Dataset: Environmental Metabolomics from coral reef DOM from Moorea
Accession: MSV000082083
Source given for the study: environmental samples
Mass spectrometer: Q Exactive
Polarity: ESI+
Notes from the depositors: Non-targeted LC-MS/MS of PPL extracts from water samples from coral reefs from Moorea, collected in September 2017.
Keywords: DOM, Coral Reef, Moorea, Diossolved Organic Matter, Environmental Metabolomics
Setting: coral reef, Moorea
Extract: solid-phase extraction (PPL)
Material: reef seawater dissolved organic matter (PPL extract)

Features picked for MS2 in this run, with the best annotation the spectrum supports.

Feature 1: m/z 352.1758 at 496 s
> 50 %: 141.0547 [C7H9O3+], 145.0649 [C10H9O+], 163.0755 [C10H11O2+], 213.1276 [C15H17O+], 241.1225 [C16H17O2+], 285.1122 [C17H17O4+], 303.1227 [C17H19O5+] | 20–50 %: 91.0543 [C7H7+], 95.0492 [C6H7O+], 119.0856 [C9H11+], 123.0441 [C7H7O2+], 127.0754 [C7H11O2+], 155.0705 [C8H11O3+], 195.1170 [C15H15+], 239.1069 [C16H15O2+], 257.1174 [C16H17O3+], 335.1491 [C18H23O6+] | 5–20 %: 85.0649 [C5H9O+], 113.0598 [C6H9O2+], 121.0285 [C7H5O2+], 139.0391 [C7H7O3+], 171.0806 [C12H11O+], 177.0912 [C11H13O2+], 183.1170 [C14H15+], 199.0755, 211.1120 [C15H15O+], 223.1122 [C16H15O+], 317.1387 [C18H21O5+]
ID: Ion C18H26NO6+, likely [M+NH4]+ of C18H22O6; structure open. Confidence 0.99.

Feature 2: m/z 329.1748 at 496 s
> 50 %: 311.1640 [C20H23O3+] | 5–20 %: 95.0492 [C6H7O+], 95.0856 [C7H11+], 105.0700 [C8H9+], 119.0857 [C9H11+], 129.0700 [C10H9+], 131.0856, 143.0857 [C11H11+], 145.1013, 157.1013 [C12H13+], 159.0806 [C11H11O+], 159.1169 [C12H15+], 169.1011 [C13H13+], 183.1170 [C14H15+], 187.0755 [C12H11O2+], 187.1118 [C13H15O+], 195.1171 [C15H15+], 215.1070 [C14H15O2+], 217.0861 [C13H13O3+], 233.0810 [C13H13O4+], 235.0962 [C13H15O4+], 237.1641 [C18H21+], 265.1590 [C19H21O+], 283.1692 [C19H23O2+], 293.1538 [C20H21O2+], 329.1746 [C20H25O4+ precursor] | ≤ 5 %: 107.0856 [C8H11+], 123.0805 [C8H11O+]
ID: Composition C20H25O4+; not identified further. Confidence 1.00.

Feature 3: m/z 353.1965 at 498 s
> 50 %: 225.1284 [C16H17O+], 243.1381 [C16H19O2+], 253.1225 [C17H17O2+], 271.1329 [C17H19O3+], 289.1433 [C17H21O4+] | 20–50 %: 169.1013 [C13H13+], 183.1169 [C14H15+], 197.1326, 211.1121, 215.1432 [C15H19O+], 229.1225, 257.1173 [C16H17O3+], 261.1486 [C16H21O3+], 285.1484 [C18H21O3+], 303.1588 [C18H23O4+], 321.1696 [C18H25O5+] | 5–20 %: 105.0699 [C8H9+], 119.0857 [C9H11+], 143.0856 [C11H11+], 145.1013, 147.0805 [C10H11O+], 155.0856 [C12H11+], 173.0963 [C12H13O+], 201.1275 [C14H17O+], 207.1173 [C16H15+], 215.1074, 257.1536 [C17H21O2+], 275.1639 [C17H23O3+]
ID: Ion C19H29O6+, likely [M+H]+ of C19H28O6; structure open. Confidence 0.98.

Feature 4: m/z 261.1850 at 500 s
> 50 %: 105.0700 [C8H9+], 119.0857 [C9H11+], 229.1590 [C16H21O+], 261.1852 [C17H25O2+ precursor] | 20–50 %: 101.0599 [C5H9O2+], 115.0755 [C6H11O2+], 133.1013 [C10H13+], 145.1014, 147.1171 [C11H15+], 159.1171 [C12H15+], 169.1014, 173.0964 [C12H13O+], 183.1171 [C14H15+], 187.1121 [C13H15O+], 187.1483 [C14H19+], 201.1276 [C14H17O+], 211.1485 [C16H19+], 243.1383 | 5–20 %: 81.0701 [C6H9+], 95.0856 [C7H11+], 107.0857 [C8H11+], 131.0857, 157.1015 [C12H13+], 173.1326 [C13H17+], 194.1256, 201.1642 [C15H21+], 215.1437 [C15H19O+], 243.1749 [C17H23O+]
ID: Composition C17H25O2+; not identified further. Confidence 1.00.

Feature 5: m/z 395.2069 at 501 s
> 50 %: 253.1588 [C18H21O+], 271.1691 [C18H23O2+], 281.1535 [C19H21O2+], 299.1639 [C19H23O3+], 309.1483 [C20H21O3+], 327.1592 [C20H23O4+] | 20–50 %: 95.0856 [C7H11+], 119.0856 [C9H11+], 131.0856, 135.0805 [C9H11O+], 143.0857 [C11H11+], 145.1013, 157.1013 [C12H13+], 159.1170 [C12H15+], 183.1170 [C14H15+], 185.0962 [C13H13O+], 187.0757 [C12H11O2+], 187.1118 [C13H15O+], 199.1119 [C14H15O+], 203.1067 [C13H15O2+], 211.1123 [C15H15O+], 225.1640 [C17H21+], 227.1796 [C17H23+], 235.1487 [C18H19+], 243.1745 [C17H23O+], 255.1745 [C18H23O+], 263.1436 [C19H19O+], 359.1856 [C21H27O5+]
ID: Ion C21H31O7+, likely [M+H]+ of C21H30O7; structure open. Confidence 0.98.

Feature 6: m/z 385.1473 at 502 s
> 50 %: 285.0945 [C11H18NaO7+], 385.1476 [C16H26NaO9+ precursor] | 5–20 %: 101.0599 [C5H9O2+] | ≤ 5 %: 183.0267, 183.0633, 225.0736, 229.0320 [C7H10NaO7+], 283.0790 [C11H16NaO7+], 311.1099 [C13H20NaO7+], 329.0844 [C12H18NaO9+]
ID: Ion C16H26NaO9+, likely [M+Na]+ of C16H26O9; structure open. Class: Carboxylic acids and derivatives. Confidence 0.91.

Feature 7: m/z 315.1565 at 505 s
> 50 %: 315.1574 [C17H24NaO4+ precursor] | 5–20 %: 85.0650 [C5H9O+], 109.1013 [C8H13+], 143.0857 [C11H11+], 145.1013, 157.1017 [C12H13+], 185.1326 [C14H17+], 251.1799, 269.1900, 297.1842 | ≤ 5 %: 81.0701 [C6H9+], 83.0493 [C5H7O+], 95.0856 [C7H11+], 105.0700 [C8H9+], 107.0857 [C8H11+], 119.0856 [C9H11+], 131.0857, 159.1169 [C12H15+], 169.1013 [C13H13+], 171.1169 [C13H15+], 173.0963 [C12H13O+], 183.1169 [C14H15+], 187.1120 [C13H15O+], 195.1171 [C15H15+], 199.1118 [C14H15O+], 209.1331 [C16H17+], 213.1276 [C15H17O+], 233.1175 [C14H17O3+]
ID: Composition C17H24NaO4+; not identified further. This ion alone may not settle the call. Confidence 0.93.

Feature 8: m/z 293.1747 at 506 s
> 50 %: 107.0856 [C8H11+], 157.1014 [C12H13+], 159.1170 [C12H15+], 215.1433 [C15H19O+], 275.1643 [C17H23O3+], 293.1741 [C17H25O4+ precursor] | 20–50 %: 81.0701 [C6H9+], 105.0700 [C8H9+], 109.1013 [C8H13+], 119.0856 [C9H11+], 125.0598 [C7H9O2+], 131.0856, 133.1013 [C10H13+], 145.1013, 151.1119 [C10H15O+], 173.0963 [C12H13O+], 187.1483 [C14H19+], 197.1326 [C15H17+], 211.1484 [C16H19+], 229.1590 [C16H21O+], 233.1537 [C15H21O2+], 257.1537 [C17H21O2+] | 5–20 %: 93.0699 [C7H9+], 95.0856 [C7H11+], 121.1012 [C9H13+], 143.0703 [C7H11O3+], 169.1011, 217.1589 [C15H21O+]
ID: Composition C17H25O4+; not identified further. Confidence 1.00.
